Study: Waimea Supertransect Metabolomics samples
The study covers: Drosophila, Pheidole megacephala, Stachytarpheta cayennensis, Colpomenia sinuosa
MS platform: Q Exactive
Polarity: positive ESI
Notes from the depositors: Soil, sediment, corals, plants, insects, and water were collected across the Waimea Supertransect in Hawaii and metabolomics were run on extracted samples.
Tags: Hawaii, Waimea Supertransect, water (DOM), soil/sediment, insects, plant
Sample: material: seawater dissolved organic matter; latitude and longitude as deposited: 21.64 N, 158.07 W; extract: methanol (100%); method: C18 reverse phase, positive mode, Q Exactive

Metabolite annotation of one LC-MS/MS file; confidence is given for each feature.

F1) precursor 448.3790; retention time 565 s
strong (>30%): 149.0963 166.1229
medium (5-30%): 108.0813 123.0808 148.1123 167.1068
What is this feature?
The ion is C28H50NO3+.
Peak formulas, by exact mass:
m/z 108.0813 C7H10N+
m/z 123.0808 C8H11O+
m/z 148.1123 C10H14N+
m/z 149.0963 C10H13O+
m/z 166.1229 C10H16NO+
m/z 167.1068 C10H15O2+

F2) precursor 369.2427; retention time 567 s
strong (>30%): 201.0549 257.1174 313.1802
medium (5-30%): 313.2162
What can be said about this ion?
The ion is C24H33O3+.
Peak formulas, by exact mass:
m/z 201.0549 C12H9O3+
m/z 257.1174 C16H17O3+
m/z 313.1802 C20H25O3+ (loss of C4H8)
m/z 313.2162 C21H29O2+ (loss of C3H4O)

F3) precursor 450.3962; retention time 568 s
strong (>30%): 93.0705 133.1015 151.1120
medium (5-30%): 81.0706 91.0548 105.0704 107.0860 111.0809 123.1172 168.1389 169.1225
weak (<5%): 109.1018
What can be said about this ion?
The ion is C28H52NO3+.
Peak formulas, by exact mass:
m/z 81.0706 C6H9+
m/z 91.0548 C7H7+
m/z 93.0705 C7H9+
m/z 105.0704 C8H9+
m/z 107.0860 C8H11+
m/z 109.1018 C8H13+
m/z 111.0809 C7H11O+
m/z 123.1172 C9H15+
m/z 133.1015 C10H13+
m/z 151.1120 C10H15O+
m/z 168.1389 C10H18NO+
m/z 169.1225 C10H17O2+

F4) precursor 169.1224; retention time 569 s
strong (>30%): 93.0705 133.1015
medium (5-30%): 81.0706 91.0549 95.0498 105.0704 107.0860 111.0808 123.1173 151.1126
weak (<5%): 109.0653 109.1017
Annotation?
The ion is C10H17O2+.
Peak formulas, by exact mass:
m/z 81.0706 C6H9+ (loss of C4H8O2)
m/z 91.0549 C7H7+ (loss of C3H10O2)
m/z 93.0705 C7H9+ (loss of C3H8O2)
m/z 95.0498 C6H7O+ (loss of C4H10O)
m/z 105.0704 C8H9+ (loss of C2H8O2)
m/z 107.0860 C8H11+ (loss of C2H6O2)
m/z 109.0653 C7H9O+ (loss of C3H8O)
m/z 109.1017 C8H13+ (loss of C2H4O2)
m/z 111.0808 C7H11O+ (loss of C3H6O)
m/z 123.1173 C9H15+ (loss of CH2O2)
m/z 133.1015 C10H13+ (loss of 2 H2O)
m/z 151.1126 C10H15O+ (loss of H2O)

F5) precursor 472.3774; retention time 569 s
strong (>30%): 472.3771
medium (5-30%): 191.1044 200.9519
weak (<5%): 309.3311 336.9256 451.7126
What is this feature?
The ion is C28H51NNaO3+. Another ion of the same compound would help confirm this.
Peak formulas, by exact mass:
m/z 191.1044 C10H16NaO2+
m/z 472.3771 C28H51NNaO3+ (precursor)

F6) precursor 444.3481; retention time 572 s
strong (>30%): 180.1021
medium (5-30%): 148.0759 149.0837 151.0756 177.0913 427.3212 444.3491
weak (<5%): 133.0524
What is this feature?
The ion is C28H46NO3+.
Peak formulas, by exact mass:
m/z 148.0759 C9H10NO+
m/z 151.0756 C9H11O2+
m/z 177.0913 C11H13O2+
m/z 180.1021 C10H14NO2+
m/z 427.3212 C28H43O3+ (loss of NH3)
m/z 444.3491 C28H46NO3+ (precursor)

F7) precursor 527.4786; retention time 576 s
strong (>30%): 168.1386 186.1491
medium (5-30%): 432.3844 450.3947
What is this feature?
The ion is C31H63N2O4+.
Peak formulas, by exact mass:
m/z 168.1386 C10H18NO+
m/z 186.1491 C10H20NO2+
m/z 432.3844 C28H50NO2+ (loss of C3H13NO2)
m/z 450.3947 C28H52NO3+ (loss of C3H11NO)

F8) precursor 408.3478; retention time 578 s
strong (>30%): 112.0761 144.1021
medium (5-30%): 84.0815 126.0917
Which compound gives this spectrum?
The ion is C25H46NO3+.
Peak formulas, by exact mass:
m/z 84.0815 C5H10N+
m/z 112.0761 C6H10NO+
m/z 126.0917 C7H12NO+
m/z 144.1021 C7H14NO2+

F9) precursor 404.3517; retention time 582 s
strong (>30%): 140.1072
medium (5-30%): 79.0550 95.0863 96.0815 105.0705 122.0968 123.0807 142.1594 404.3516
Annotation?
The ion is C26H46NO2+.
Peak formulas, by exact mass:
m/z 79.0550 C6H7+
m/z 95.0863 C7H11+
m/z 96.0815 C6H10N+
m/z 105.0705 C8H9+
m/z 122.0968 C8H12N+
m/z 123.0807 C8H11O+
m/z 140.1072 C8H14NO+
m/z 142.1594 C9H20N+
m/z 404.3516 C26H46NO2+ (precursor)

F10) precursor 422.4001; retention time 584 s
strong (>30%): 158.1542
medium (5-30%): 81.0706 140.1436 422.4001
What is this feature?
The ion is C27H52NO2+.
Peak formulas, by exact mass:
m/z 81.0706 C6H9+
m/z 140.1436 C9H18N+
m/z 158.1542 C9H20NO+
m/z 422.4001 C27H52NO2+ (precursor)

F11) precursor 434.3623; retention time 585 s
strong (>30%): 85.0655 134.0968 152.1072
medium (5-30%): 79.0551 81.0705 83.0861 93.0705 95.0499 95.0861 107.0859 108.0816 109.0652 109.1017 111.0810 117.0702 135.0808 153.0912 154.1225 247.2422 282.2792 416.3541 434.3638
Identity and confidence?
Ion C27H48NO3+, likely [M+H]+ of C27H47NO3; structure open.
Peak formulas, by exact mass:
m/z 79.0551 C6H7+
m/z 81.0705 C6H9+
m/z 83.0861 C6H11+
m/z 85.0655 C5H9O+
m/z 93.0705 C7H9+
m/z 95.0499 C6H7O+
m/z 95.0861 C7H11+
m/z 107.0859 C8H11+
m/z 108.0816 C7H10N+
m/z 109.0652 C7H9O+
m/z 109.1017 C8H13+
m/z 111.0810 C7H11O+
m/z 117.0702 C9H9+
m/z 134.0968 C9H12N+
m/z 135.0808 C9H11O+
m/z 152.1072 C9H14NO+
m/z 153.0912 C9H13O2+
m/z 154.1225 C9H16NO+
m/z 247.2422 C18H31+
m/z 282.2792 C18H36NO+
m/z 416.3541 C27H46NO2+ (loss of H2O)
m/z 434.3638 C27H48NO3+ (precursor)

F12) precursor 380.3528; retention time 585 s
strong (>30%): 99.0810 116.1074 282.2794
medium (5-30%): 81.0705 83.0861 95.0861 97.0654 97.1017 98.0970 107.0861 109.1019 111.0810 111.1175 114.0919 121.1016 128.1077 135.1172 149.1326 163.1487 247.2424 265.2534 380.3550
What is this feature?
Tentative composition C24H46NO2+.
Peak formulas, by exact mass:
m/z 81.0705 C6H9+
m/z 83.0861 C6H11+
m/z 95.0861 C7H11+
m/z 97.0654 C6H9O+
m/z 97.1017 C7H13+
m/z 98.0970 C6H12N+
m/z 99.0810 C6H11O+
m/z 107.0861 C8H11+
m/z 109.1019 C8H13+
m/z 111.0810 C7H11O+
m/z 111.1175 C8H15+
m/z 114.0919 C6H12NO+
m/z 116.1074 C6H14NO+
m/z 121.1016 C9H13+
m/z 128.1077 C7H14NO+
m/z 135.1172 C10H15+
m/z 149.1326 C11H17+
m/z 163.1487 C12H19+
m/z 247.2424 C18H31+
m/z 265.2534 C18H33O+
m/z 282.2794 C18H36NO+ (loss of C6H10O)
m/z 380.3550 C24H46NO2+ (precursor)

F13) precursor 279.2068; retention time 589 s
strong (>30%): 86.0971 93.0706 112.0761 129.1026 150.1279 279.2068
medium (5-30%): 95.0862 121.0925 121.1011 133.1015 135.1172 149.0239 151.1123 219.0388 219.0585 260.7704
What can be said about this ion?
The ion is C16H27N2O2+.
Peak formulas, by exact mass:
m/z 86.0971 C5H12N+
m/z 93.0706 C7H9+
m/z 95.0862 C7H11+
m/z 112.0761 C6H10NO+
m/z 121.1011 C9H13+
m/z 129.1026 C6H13N2O+
m/z 133.1015 C10H13+
m/z 135.1172 C10H15+
m/z 150.1279 C10H16N+
m/z 151.1123 C10H15O+
m/z 279.2068 C16H27N2O2+ (precursor)

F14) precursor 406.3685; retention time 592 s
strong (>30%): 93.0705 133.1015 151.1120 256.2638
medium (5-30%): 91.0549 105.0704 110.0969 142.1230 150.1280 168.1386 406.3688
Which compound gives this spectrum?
The ion is C26H48NO2+.
Peak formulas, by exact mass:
m/z 91.0549 C7H7+
m/z 93.0705 C7H9+
m/z 105.0704 C8H9+
m/z 110.0969 C7H12N+
m/z 133.1015 C10H13+
m/z 142.1230 C8H16NO+
m/z 150.1280 C10H16N+
m/z 151.1120 C10H15O+
m/z 168.1386 C10H18NO+
m/z 256.2638 C16H34NO+
m/z 406.3688 C26H48NO2+ (precursor)

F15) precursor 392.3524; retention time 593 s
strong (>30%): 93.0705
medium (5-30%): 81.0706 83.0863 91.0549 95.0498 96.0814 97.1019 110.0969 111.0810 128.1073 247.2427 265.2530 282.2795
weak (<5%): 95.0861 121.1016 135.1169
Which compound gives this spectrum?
The ion is C25H46NO2+.
Peak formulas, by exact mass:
m/z 81.0706 C6H9+
m/z 83.0863 C6H11+
m/z 91.0549 C7H7+
m/z 93.0705 C7H9+
m/z 95.0498 C6H7O+
m/z 95.0861 C7H11+
m/z 96.0814 C6H10N+
m/z 97.1019 C7H13+
m/z 110.0969 C7H12N+
m/z 111.0810 C7H11O+
m/z 121.1016 C9H13+
m/z 128.1073 C7H14NO+
m/z 135.1169 C10H15+
m/z 247.2427 C18H31+
m/z 265.2530 C18H33O+
m/z 282.2795 C18H36NO+

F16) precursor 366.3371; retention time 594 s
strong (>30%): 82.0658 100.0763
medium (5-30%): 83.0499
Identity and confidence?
The ion is C23H44NO2+.
Peak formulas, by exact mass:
m/z 82.0658 C5H8N+
m/z 83.0499 C5H7O+
m/z 100.0763 C5H10NO+

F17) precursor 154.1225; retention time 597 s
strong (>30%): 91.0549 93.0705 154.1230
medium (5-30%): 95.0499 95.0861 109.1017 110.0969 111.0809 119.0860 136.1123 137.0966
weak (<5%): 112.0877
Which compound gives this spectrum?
The ion is C9H16NO+.
Peak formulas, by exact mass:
m/z 91.0549 C7H7+ (loss of C2H9NO)
m/z 93.0705 C7H9+ (loss of C2H7NO)
m/z 95.0499 C6H7O+ (loss of C3H9N)
m/z 95.0861 C7H11+ (loss of C2H5NO)
m/z 109.1017 C8H13+ (loss of CH3NO)
m/z 110.0969 C7H12N+ (loss of C2H4O)
m/z 111.0809 C7H11O+ (loss of C2H5N)
m/z 119.0860 C9H11+ (loss of H2O + NH3)
m/z 136.1123 C9H14N+ (loss of H2O)
m/z 137.0966 C9H13O+ (loss of NH3)
m/z 154.1230 C9H16NO+ (precursor)

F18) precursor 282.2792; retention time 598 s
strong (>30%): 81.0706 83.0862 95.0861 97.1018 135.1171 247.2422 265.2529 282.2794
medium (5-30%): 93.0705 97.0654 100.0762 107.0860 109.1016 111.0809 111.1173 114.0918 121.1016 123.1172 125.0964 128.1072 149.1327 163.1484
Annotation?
The ion is C18H36NO+.
Peak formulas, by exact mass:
m/z 81.0706 C6H9+
m/z 83.0862 C6H11+
m/z 93.0705 C7H9+
m/z 95.0861 C7H11+
m/z 97.0654 C6H9O+
m/z 97.1018 C7H13+
m/z 100.0762 C5H10NO+
m/z 107.0860 C8H11+
m/z 109.1016 C8H13+
m/z 111.0809 C7H11O+
m/z 111.1173 C8H15+
m/z 114.0918 C6H12NO+
m/z 121.1016 C9H13+
m/z 123.1172 C9H15+
m/z 125.0964 C8H13O+
m/z 128.1072 C7H14NO+
m/z 135.1171 C10H15+
m/z 149.1327 C11H17+
m/z 247.2422 C18H31+ (loss of H2O + NH3)
m/z 265.2529 C18H33O+ (loss of NH3)
m/z 282.2794 C18H36NO+ (precursor)

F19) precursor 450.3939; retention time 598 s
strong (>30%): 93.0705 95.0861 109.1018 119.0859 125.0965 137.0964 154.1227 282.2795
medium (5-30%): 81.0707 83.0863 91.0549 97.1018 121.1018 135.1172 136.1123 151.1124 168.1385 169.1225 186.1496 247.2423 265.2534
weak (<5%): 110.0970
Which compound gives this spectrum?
The ion is C28H52NO3+.
Peak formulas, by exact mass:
m/z 81.0707 C6H9+
m/z 83.0863 C6H11+
m/z 91.0549 C7H7+
m/z 93.0705 C7H9+
m/z 95.0861 C7H11+
m/z 97.1018 C7H13+
m/z 109.1018 C8H13+
m/z 110.0970 C7H12N+
m/z 119.0859 C9H11+
m/z 121.1018 C9H13+
m/z 125.0965 C8H13O+
m/z 135.1172 C10H15+
m/z 136.1123 C9H14N+
m/z 137.0964 C9H13O+
m/z 151.1124 C10H15O+
m/z 154.1227 C9H16NO+
m/z 168.1385 C10H18NO+
m/z 169.1225 C10H17O2+
m/z 186.1496 C10H20NO2+
m/z 247.2423 C18H31+
m/z 265.2534 C18H33O+
m/z 282.2795 C18H36NO+

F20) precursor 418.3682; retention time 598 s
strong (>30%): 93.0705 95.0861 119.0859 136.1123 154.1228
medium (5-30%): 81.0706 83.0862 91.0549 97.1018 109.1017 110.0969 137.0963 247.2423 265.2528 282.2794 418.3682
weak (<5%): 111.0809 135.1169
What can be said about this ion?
Tentative composition C27H48NO2+.
Peak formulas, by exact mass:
m/z 81.0706 C6H9+
m/z 83.0862 C6H11+
m/z 91.0549 C7H7+
m/z 93.0705 C7H9+
m/z 95.0861 C7H11+
m/z 97.1018 C7H13+
m/z 109.1017 C8H13+
m/z 110.0969 C7H12N+
m/z 111.0809 C7H11O+
m/z 119.0859 C9H11+
m/z 135.1169 C10H15+
m/z 136.1123 C9H14N+
m/z 137.0963 C9H13O+
m/z 154.1228 C9H16NO+
m/z 247.2423 C18H31+
m/z 265.2528 C18H33O+
m/z 282.2794 C18H36NO+
m/z 418.3682 C27H48NO2+ (precursor)

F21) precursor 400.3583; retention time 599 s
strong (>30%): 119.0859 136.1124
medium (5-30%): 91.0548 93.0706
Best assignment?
The ion is C27H46NO+.
Peak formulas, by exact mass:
m/z 91.0548 C7H7+
m/z 93.0706 C7H9+
m/z 119.0859 C9H11+
m/z 136.1124 C9H14N+

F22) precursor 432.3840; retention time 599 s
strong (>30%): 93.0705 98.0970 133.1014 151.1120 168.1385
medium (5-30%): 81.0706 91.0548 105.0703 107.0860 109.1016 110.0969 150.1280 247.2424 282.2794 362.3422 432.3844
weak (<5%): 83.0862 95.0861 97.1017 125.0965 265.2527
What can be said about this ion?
Ion C28H50NO2+, likely [M+H]+ of C28H49NO2; structure open.
Peak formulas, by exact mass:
m/z 81.0706 C6H9+
m/z 83.0862 C6H11+
m/z 91.0548 C7H7+
m/z 93.0705 C7H9+
m/z 95.0861 C7H11+
m/z 97.1017 C7H13+
m/z 98.0970 C6H12N+
m/z 105.0703 C8H9+
m/z 107.0860 C8H11+
m/z 109.1016 C8H13+
m/z 110.0969 C7H12N+
m/z 125.0965 C8H13O+
m/z 133.1014 C10H13+
m/z 150.1280 C10H16N+
m/z 151.1120 C10H15O+
m/z 168.1385 C10H18NO+
m/z 247.2424 C18H31+
m/z 265.2527 C18H33O+
m/z 282.2794 C18H36NO+
m/z 362.3422 C24H44NO+ (loss of C4H6O)
m/z 432.3844 C28H50NO2+ (precursor)

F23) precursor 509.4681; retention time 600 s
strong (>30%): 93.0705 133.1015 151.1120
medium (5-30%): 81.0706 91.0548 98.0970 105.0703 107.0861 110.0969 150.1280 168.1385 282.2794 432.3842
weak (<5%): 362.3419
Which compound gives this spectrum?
The ion is C31H61N2O3+. Another ion of the same compound would help confirm this.
Peak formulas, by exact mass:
m/z 81.0706 C6H9+
m/z 91.0548 C7H7+
m/z 93.0705 C7H9+
m/z 98.0970 C6H12N+
m/z 105.0703 C8H9+
m/z 107.0861 C8H11+
m/z 110.0969 C7H12N+
m/z 133.1015 C10H13+
m/z 150.1280 C10H16N+
m/z 151.1120 C10H15O+
m/z 168.1385 C10H18NO+
m/z 282.2794 C18H36NO+
m/z 362.3419 C24H44NO+
m/z 432.3842 C28H50NO2+ (loss of C3H11NO)

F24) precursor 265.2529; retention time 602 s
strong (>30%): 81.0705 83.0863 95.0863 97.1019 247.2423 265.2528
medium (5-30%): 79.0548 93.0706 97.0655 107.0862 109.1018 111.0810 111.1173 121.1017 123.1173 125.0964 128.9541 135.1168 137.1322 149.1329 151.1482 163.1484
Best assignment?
The ion is C18H33O+.
Peak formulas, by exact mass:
m/z 79.0548 C6H7+
m/z 81.0705 C6H9+
m/z 83.0863 C6H11+
m/z 93.0706 C7H9+
m/z 95.0863 C7H11+
m/z 97.0655 C6H9O+
m/z 97.1019 C7H13+
m/z 107.0862 C8H11+
m/z 109.1018 C8H13+
m/z 111.0810 C7H11O+
m/z 111.1173 C8H15+
m/z 121.1017 C9H13+
m/z 123.1173 C9H15+
m/z 125.0964 C8H13O+
m/z 135.1168 C10H15+
m/z 137.1322 C10H17+
m/z 149.1329 C11H17+
m/z 151.1482 C11H19+
m/z 163.1484 C12H19+
m/z 247.2423 C18H31+ (loss of H2O)
m/z 265.2528 C18H33O+ (precursor)

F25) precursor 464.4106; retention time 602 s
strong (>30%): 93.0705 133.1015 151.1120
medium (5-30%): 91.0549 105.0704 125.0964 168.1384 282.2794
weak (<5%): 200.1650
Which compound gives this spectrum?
Ion C29H54NO3+, likely [M+H]+ of C29H53NO3; structure open.
Peak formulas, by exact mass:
m/z 91.0549 C7H7+
m/z 93.0705 C7H9+
m/z 105.0704 C8H9+
m/z 125.0964 C8H13O+
m/z 133.1015 C10H13+
m/z 151.1120 C10H15O+
m/z 168.1384 C10H18NO+
m/z 200.1650 C11H22NO2+
m/z 282.2794 C18H36NO+
